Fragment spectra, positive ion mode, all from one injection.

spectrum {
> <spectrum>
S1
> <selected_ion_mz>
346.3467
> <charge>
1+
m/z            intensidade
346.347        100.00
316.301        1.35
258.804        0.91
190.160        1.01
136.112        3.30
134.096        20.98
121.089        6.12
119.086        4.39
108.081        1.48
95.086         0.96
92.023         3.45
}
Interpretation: The ion is C24H44N+. Confidence 0.99. Retention 5.6 min.
Assigned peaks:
95.086 = C7H11+
108.081 = C7H10N+
119.086 = C9H11+
121.089 = C8H11N+•
134.096 = C9H12N+
136.112 = C9H14N+
190.160 = C13H20N+
316.301 = C22H38N+
346.347 = C24H44N+ (precursor)

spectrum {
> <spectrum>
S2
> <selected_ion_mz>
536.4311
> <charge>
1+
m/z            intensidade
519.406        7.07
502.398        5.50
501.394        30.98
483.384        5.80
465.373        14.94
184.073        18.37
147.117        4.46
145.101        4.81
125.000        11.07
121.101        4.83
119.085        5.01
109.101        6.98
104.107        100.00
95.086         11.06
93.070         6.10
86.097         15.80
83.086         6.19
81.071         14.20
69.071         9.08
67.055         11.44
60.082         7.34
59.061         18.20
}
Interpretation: Precursor ion composition C32H58NO5+; no structure assigned. Retention 5.7 min.
Assigned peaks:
67.055 = C5H7+
69.071 = C5H9+
81.071 = C6H9+
83.086 = C6H11+
93.070 = C7H9+
95.086 = C7H11+
109.101 = C8H13+
119.085 = C9H11+
121.101 = C9H13+
145.101 = C11H13+
147.117 = C11H15+
184.073 = C9H12O4+•
483.384 = C32H51O3+
501.394 = C32H53O4+
519.406 = C32H55O5+

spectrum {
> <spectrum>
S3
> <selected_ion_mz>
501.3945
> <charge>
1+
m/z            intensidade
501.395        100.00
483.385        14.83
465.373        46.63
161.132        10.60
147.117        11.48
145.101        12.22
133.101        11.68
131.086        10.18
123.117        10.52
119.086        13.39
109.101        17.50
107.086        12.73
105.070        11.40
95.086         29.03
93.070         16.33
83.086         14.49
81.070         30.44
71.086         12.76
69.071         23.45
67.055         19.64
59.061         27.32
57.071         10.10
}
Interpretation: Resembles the [M+H-H2O]+ spectrum of Panaxatriol (CC1(C)CCCC(C)(C2CCC3(C)C2C(O)CC2C4(C)CCC(O)C(C)(C)C4C(O)CC23C)O1, m/z 459.3833); the precursor differs by +C2H2O. (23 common, 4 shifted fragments) That gives C32H53O4+. Treat the relationship as a lead only. Possibly an in-source product of S2. Retention 5.8 min.
Assigned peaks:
57.071 = C4H9+
67.055 = C5H7+
69.071 = C5H9+
81.070 = C6H9+
83.086 = C6H11+
93.070 = C7H9+
95.086 = C7H11+
105.070 = C8H9+
107.086 = C8H11+
109.101 = C8H13+
119.086 = C9H11+
123.117 = C9H15+
131.086 = C10H11+
133.101 = C10H13+
145.101 = C11H13+
147.117 = C11H15+
161.132 = C12H17+
465.373 = C32H49O2+
483.385 = C32H51O3+
501.395 = C32H53O4+ (precursor)

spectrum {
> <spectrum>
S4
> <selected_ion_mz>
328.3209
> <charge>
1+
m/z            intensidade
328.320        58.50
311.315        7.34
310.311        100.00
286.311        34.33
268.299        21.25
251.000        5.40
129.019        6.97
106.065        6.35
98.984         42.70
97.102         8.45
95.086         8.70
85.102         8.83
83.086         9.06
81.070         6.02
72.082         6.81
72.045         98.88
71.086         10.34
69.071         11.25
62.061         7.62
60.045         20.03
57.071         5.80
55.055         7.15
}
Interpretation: Likely formula C20H41NO2 ([M+H]+, ion C20H42NO2+). Confidence 0.95. Retention 5.8 min.
Assigned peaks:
55.055 = C4H7+
57.071 = C4H9+
60.045 = C2H6NO+
62.061 = C2H8NO+
69.071 = C5H9+
71.086 = C5H11+
72.045 = C3H6NO+
72.082 = C4H10N+
81.070 = C6H9+
83.086 = C6H11+
85.102 = C6H13+
95.086 = C7H11+
97.102 = C7H13+
286.311 = C18H40NO+
310.311 = C20H40NO+
328.320 = C20H42NO2+ (precursor)

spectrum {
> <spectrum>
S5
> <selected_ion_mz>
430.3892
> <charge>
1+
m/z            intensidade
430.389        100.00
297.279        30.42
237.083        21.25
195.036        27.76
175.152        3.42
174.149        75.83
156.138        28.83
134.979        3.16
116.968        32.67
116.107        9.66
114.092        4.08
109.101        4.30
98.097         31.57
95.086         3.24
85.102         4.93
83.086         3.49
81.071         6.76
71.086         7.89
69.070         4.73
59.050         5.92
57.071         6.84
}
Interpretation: Likely formula C25H51NO4 ([M+H]+, ion C25H52NO4+). Likely class: Fatty Acyls. Confidence 0.93. Retention 6.2 min.
Assigned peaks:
57.071 = C4H9+
59.050 = C3H7O+
69.070 = C5H9+
71.086 = C5H11+
81.071 = C6H9+
83.086 = C6H11+
85.102 = C6H13+
95.086 = C7H11+
98.097 = C6H12N+
109.101 = C8H13+
114.092 = C6H12NO+
116.107 = C6H14NO+
156.138 = C9H18NO+
174.149 = C9H20NO2+
430.389 = C25H52NO4+ (precursor)
Structure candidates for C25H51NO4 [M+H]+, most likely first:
CCCCCCCCCCCCCCCC(=O)OC(C)CN(CC(C)O)CC(C)O (in silico) (0.19)
none of these (0.81)

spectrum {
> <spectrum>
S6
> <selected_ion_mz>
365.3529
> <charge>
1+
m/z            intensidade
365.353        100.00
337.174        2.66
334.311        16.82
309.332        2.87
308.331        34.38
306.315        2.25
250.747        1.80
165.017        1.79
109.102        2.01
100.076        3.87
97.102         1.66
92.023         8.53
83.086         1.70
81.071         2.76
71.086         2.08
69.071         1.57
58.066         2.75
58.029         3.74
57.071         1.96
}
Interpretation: The ion is C23H45N2O+. Confidence 0.95. Retention 6.2 min.
Assigned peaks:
57.071 = C4H9+
58.029 = C2H4NO+
58.066 = C3H8N+
69.071 = C5H9+
71.086 = C5H11+
81.071 = C6H9+
83.086 = C6H11+
97.102 = C7H13+
100.076 = C5H10NO+
109.102 = C8H13+
308.331 = C21H42N+
334.311 = C22H40NO+
365.353 = C23H45N2O+ (precursor)

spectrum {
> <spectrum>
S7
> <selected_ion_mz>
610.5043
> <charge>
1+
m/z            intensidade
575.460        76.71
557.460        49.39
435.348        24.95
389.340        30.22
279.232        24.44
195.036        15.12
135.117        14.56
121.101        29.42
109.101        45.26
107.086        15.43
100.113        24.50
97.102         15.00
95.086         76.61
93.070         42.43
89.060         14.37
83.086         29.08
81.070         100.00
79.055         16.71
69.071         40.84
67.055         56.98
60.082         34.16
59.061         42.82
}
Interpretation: The ion is C36H68NO6+. Confidence 0.91. Retention 6.2 min.
Assigned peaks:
67.055 = C5H7+
69.071 = C5H9+
79.055 = C6H7+
81.070 = C6H9+
83.086 = C6H11+
93.070 = C7H9+
95.086 = C7H11+
97.102 = C7H13+
107.086 = C8H11+
109.101 = C8H13+
121.101 = C9H13+
135.117 = C10H15+
435.348 = C27H47O4+

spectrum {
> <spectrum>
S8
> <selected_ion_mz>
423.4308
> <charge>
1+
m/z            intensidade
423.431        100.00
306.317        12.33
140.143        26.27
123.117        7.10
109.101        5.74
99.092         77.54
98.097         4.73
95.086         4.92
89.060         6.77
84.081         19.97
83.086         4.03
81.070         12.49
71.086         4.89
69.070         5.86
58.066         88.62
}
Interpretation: Likely formula C27H54N2O ([M+H]+, ion C27H55N2O+). Confidence 0.94. Retention 6.4 min.
Assigned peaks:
58.066 = C3H8N+
69.070 = C5H9+
71.086 = C5H11+
81.070 = C6H9+
83.086 = C6H11+
84.081 = C5H10N+
95.086 = C7H11+
98.097 = C6H12N+
99.092 = C5H11N2+
109.101 = C8H13+
123.117 = C9H15+
140.143 = C9H18N+
306.317 = C21H40N+
423.431 = C27H55N2O+ (precursor)
Structure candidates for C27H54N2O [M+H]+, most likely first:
N-(2,2,6,6-tetramethylpiperidin-4-yl)octadecanamide, CCCCCCCCCCCCCCCCCC(=O)NC1CC(C)(C)NC(C)(C)C1 (0.39)
none of these (0.61)

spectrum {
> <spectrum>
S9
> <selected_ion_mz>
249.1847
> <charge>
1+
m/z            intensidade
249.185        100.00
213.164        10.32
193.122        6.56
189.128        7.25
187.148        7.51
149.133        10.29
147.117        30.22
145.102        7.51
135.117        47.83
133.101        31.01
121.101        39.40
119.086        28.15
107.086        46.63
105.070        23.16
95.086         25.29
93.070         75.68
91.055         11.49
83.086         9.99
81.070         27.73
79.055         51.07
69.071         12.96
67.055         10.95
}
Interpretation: The ion is C16H25O2+. Confidence 1.00. Retention 6.5 min.
Assigned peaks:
67.055 = C5H7+
69.071 = C5H9+
79.055 = C6H7+
81.070 = C6H9+
83.086 = C6H11+
91.055 = C7H7+
93.070 = C7H9+
95.086 = C7H11+
105.070 = C8H9+
107.086 = C8H11+
119.086 = C9H11+
121.101 = C9H13+
133.101 = C10H13+
135.117 = C10H15+
145.102 = C11H13+
147.117 = C11H15+
149.133 = C11H17+
187.148 = C14H19+
189.128 = C13H17O+
193.122 = C12H17O2+
213.164 = C16H21+
249.185 = C16H25O2+ (precursor)

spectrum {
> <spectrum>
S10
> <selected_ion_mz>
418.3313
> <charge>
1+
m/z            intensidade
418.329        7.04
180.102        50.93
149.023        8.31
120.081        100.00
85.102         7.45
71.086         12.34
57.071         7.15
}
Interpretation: Likely formula C26H43NO3 ([M+H]+, ion C26H44NO3+). Likely class: Carboxylic acids and derivatives. Confidence 0.99. Retention 6.5 min.
Assigned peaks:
57.071 = C4H9+
71.086 = C5H11+
85.102 = C6H13+
120.081 = C8H10N+
149.023 = C8H5O3+
180.102 = C10H14NO2+
418.329 = C26H44NO3+ (precursor)
Structure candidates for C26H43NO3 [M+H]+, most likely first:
methyl (2S)-2-(hexadecanoylamino)-3-phenylpropanoate, CCCCCCCCCCCCCCCC(=O)NC(Cc1ccccc1)C(=O)OC (in silico) (0.24)
none of these (0.76)

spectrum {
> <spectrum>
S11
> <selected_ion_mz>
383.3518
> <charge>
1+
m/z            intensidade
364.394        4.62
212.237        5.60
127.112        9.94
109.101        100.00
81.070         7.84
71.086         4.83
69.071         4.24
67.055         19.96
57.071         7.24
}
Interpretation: The ion is C24H47O3+. Likely class: Fatty Acyls. Confidence 1.00. Retention 6.6 min.
Assigned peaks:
57.071 = C4H9+
67.055 = C5H7+
69.071 = C5H9+
71.086 = C5H11+
81.070 = C6H9+
109.101 = C8H13+
127.112 = C8H15O+

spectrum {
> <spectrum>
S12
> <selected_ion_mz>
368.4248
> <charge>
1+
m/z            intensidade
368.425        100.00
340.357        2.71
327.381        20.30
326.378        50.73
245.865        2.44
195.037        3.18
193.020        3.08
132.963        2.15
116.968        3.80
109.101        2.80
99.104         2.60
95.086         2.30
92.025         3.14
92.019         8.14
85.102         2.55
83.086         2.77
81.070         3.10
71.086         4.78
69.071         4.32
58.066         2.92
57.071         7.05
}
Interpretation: The ion is C25H54N+. Likely class: Organonitrogen compounds. Confidence 1.00. Retention 6.7 min.
Assigned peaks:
57.071 = C4H9+
58.066 = C3H8N+
69.071 = C5H9+
71.086 = C5H11+
83.086 = C6H11+
85.102 = C6H13+
326.378 = C22H48N+
368.425 = C25H54N+ (precursor)

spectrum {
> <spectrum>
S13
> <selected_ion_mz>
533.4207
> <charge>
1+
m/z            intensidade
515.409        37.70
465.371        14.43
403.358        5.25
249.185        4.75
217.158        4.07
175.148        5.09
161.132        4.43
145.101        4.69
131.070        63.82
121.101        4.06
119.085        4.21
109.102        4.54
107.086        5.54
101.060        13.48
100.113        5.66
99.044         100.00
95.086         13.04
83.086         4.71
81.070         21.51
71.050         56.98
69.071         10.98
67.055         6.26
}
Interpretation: Tentative composition C33H57O5+. Confidence 0.70. Retention 7.1 min.
Assigned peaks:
67.055 = C5H7+
69.071 = C5H9+
71.050 = C4H7O+
81.070 = C6H9+
83.086 = C6H11+
95.086 = C7H11+
99.044 = C5H7O2+
101.060 = C5H9O2+
107.086 = C8H11+
109.102 = C8H13+
119.085 = C9H11+
121.101 = C9H13+
131.070 = C6H11O3+
145.101 = C11H13+
175.148 = C13H19+
249.185 = C16H25O2+
403.358 = C27H47O2+

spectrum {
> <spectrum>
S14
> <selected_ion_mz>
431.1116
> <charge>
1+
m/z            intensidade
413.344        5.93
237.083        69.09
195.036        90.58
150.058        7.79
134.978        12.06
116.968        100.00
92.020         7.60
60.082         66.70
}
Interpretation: No confident match or formula. Retention 7.2 min.

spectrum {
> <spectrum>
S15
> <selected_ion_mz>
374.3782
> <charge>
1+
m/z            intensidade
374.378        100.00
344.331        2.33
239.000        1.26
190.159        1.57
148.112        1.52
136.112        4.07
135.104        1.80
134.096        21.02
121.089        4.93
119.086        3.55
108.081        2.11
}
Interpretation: The ion is C26H48N+. Confidence 1.00. Retention 7.3 min.
Assigned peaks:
108.081 = C7H10N+
119.086 = C9H11+
121.089 = C8H11N+•
134.096 = C9H12N+
136.112 = C9H14N+
148.112 = C10H14N+
190.159 = C13H20N+
344.331 = C24H42N+
374.378 = C26H48N+ (precursor)

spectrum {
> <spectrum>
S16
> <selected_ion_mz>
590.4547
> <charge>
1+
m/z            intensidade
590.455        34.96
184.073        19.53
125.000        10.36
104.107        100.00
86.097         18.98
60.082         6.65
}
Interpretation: The ion is C32H65NO6P+. Likely class: Glycerophospholipids. Confidence 0.98. Retention 7.6 min.
Assigned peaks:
60.082 = C3H10N+
86.097 = C5H12N+
104.107 = C5H14NO+
125.000 = C2H6O4P+
184.073 = C5H15NO4P+
590.455 = C32H65NO6P+ (precursor)

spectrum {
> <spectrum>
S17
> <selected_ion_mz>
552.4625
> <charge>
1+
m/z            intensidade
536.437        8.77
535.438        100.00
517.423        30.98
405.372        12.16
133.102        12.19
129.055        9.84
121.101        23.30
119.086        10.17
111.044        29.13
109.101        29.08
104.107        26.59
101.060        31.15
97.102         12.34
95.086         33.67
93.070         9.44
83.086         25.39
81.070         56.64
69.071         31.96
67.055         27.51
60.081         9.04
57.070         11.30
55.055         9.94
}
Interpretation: Tentative composition C33H62NO5+. Confidence 0.53. Retention 8.2 min.
Assigned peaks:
55.055 = C4H7+
57.070 = C4H9+
67.055 = C5H7+
69.071 = C5H9+
81.070 = C6H9+
83.086 = C6H11+
93.070 = C7H9+
95.086 = C7H11+
97.102 = C7H13+
101.060 = C5H9O2+
109.101 = C8H13+
111.044 = C6H7O2+
119.086 = C9H11+
121.101 = C9H13+
129.055 = C6H9O3+
133.102 = C10H13+
535.438 = C33H59O5+

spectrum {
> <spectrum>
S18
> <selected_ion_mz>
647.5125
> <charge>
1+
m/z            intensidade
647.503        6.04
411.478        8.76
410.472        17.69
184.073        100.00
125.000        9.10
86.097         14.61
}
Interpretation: Fragments are those of a sphingomyelin. Mass fits SM 30:1;O2, C35H71N2O6P, as [M+H]+. Retention 8.6 min.
Assigned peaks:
86.097 = C5H12N+
125.000 = C2H6O4P+
184.073 = C5H15NO4P+
410.472 = C28H60N+

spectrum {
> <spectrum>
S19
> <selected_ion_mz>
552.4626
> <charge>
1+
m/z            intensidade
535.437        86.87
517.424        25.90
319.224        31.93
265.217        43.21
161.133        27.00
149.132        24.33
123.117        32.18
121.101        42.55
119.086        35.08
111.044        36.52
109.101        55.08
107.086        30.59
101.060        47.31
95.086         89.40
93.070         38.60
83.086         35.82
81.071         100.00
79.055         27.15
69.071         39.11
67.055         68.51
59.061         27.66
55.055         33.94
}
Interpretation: Tentative composition C33H62NO5+. Confidence 0.53. Retention 8.9 min.
Assigned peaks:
55.055 = C4H7+
67.055 = C5H7+
69.071 = C5H9+
79.055 = C6H7+
81.071 = C6H9+
83.086 = C6H11+
93.070 = C7H9+
95.086 = C7H11+
101.060 = C5H9O2+
107.086 = C8H11+
109.101 = C8H13+
111.044 = C6H7O2+
119.086 = C9H11+
121.101 = C9H13+
123.117 = C9H15+
149.132 = C11H17+
161.133 = C12H17+
265.217 = C17H29O2+
535.437 = C33H59O5+

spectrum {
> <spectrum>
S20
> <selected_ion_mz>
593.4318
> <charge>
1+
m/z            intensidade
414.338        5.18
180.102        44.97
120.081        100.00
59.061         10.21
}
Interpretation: Likely formula C37H56N2O4 ([M+H]+, ion C37H57N2O4+). Likely class: Carboxylic acids and derivatives. Confidence 0.97. Retention 9.1 min.
Assigned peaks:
59.061 = C2H7N2+
120.081 = C8H10N+
180.102 = C10H14NO2+
414.338 = C27H44NO2+
Structure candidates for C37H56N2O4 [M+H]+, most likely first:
CCCCCCCCCCCCCCCCCC(=O)NC(Cc1ccccc1)C(=O)NC(Cc1ccccc1)C(=O)OC (in silico) (0.15)
none of these (0.85)

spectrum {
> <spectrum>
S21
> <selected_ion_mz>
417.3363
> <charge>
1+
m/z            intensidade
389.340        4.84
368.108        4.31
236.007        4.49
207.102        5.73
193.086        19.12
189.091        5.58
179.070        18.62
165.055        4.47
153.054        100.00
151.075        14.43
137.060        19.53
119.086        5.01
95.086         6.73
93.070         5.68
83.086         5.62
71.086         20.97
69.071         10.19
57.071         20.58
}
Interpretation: The ion is C27H45O3+. Confidence 1.00. Retention 9.5 min.
Assigned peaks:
57.071 = C4H9+
69.071 = C5H9+
71.086 = C5H11+
83.086 = C6H11+
93.070 = C7H9+
95.086 = C7H11+
119.086 = C9H11+
137.060 = C8H9O2+
151.075 = C9H11O2+
153.054 = C8H9O3+
165.055 = C9H9O3+
179.070 = C10H11O3+
189.091 = C12H13O2+
193.086 = C11H13O3+
207.102 = C12H15O3+

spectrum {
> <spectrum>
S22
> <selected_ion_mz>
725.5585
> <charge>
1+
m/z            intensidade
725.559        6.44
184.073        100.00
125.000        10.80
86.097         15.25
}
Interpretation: [M+H]+ of SM 36:4;O2, C41H77N2O6P. Confidence 0.90. Retention 9.6 min.
Assigned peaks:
86.097 = C5H12N+
125.000 = C2H6O4P+
184.073 = C5H15NO4P+
725.559 = C41H78N2O6P+ (precursor)

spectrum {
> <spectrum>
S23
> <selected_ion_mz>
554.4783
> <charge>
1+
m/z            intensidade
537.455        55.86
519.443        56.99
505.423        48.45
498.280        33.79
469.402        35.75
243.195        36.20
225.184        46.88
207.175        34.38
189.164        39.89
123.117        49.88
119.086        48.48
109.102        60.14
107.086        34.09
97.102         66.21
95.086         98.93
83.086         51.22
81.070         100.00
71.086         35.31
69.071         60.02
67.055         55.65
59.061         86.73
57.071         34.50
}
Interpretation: Likely formula C33H60O5 ([M+NH4]+, ion C33H64NO5+). Confidence 0.90. Retention 10.0 min.
Assigned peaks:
57.071 = C4H9+
67.055 = C5H7+
69.071 = C5H9+
71.086 = C5H11+
81.070 = C6H9+
83.086 = C6H11+
95.086 = C7H11+
97.102 = C7H13+
107.086 = C8H11+
109.102 = C8H13+
119.086 = C9H11+
123.117 = C9H15+
189.164 = C14H21+
207.175 = C14H23O+
519.443 = C33H59O4+

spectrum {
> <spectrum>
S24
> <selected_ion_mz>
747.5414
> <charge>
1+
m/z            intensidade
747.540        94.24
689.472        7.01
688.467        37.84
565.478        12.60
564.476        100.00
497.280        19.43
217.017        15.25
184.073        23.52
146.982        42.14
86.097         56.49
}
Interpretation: Likely formula C41H77N2O6P ([M+Na]+, ion C41H77N2NaO6P+). Confidence 0.98. Retention 10.1 min.
Assigned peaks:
86.097 = C5H12N+
146.982 = C2H5NaO4P+
184.073 = C10H11NNaO+
747.540 = C41H77N2NaO6P+ (precursor)

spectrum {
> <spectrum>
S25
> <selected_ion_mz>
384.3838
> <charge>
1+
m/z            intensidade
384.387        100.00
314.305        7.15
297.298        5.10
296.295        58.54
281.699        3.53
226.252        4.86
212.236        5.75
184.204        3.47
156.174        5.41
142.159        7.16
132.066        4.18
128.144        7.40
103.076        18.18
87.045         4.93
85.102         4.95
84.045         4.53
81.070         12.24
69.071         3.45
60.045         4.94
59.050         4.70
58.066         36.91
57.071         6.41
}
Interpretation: The ion is C24H50NO2+. Confidence 0.99. Retention 10.3 min.
Assigned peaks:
57.071 = C4H9+
58.066 = C3H8N+
59.050 = C3H7O+
60.045 = C2H6NO+
69.071 = C5H9+
81.070 = C6H9+
84.045 = C4H6NO+
85.102 = C6H13+
87.045 = C4H7O2+
103.076 = C5H11O2+
128.144 = C8H18N+
142.159 = C9H20N+
296.295 = C19H38NO+
384.387 = C24H50NO2+ (precursor)

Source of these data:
Organism: Homo sapiens
MS platform: Q-Exactive MS
Study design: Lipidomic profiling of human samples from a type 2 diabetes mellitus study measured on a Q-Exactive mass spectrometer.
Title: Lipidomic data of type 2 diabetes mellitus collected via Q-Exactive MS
